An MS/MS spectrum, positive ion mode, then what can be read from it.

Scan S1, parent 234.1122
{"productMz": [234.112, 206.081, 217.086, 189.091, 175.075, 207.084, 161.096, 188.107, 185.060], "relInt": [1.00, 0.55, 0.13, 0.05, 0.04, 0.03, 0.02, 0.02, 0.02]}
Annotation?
Composition C13H16NO3+; not identified further. It comes off at 60 s.
Peak assignments: 234.112: C13H16NO3+ precursor | 217.086: C13H13O3+ loss of NH3 | 206.081: C11H12NO3+ loss of C2H4 | 189.091: C12H13O2+ loss of CH3NO | 175.075: C11H11O2+ loss of C2H5NO | 161.096: C11H13O+ loss of C2H3NO2

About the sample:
MS platform: Q Exactive
Method: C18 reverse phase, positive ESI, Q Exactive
Extract: ethyl acetate
Run type: standard
Title: Chemical and Genetic Fungal Diversity
MassIVE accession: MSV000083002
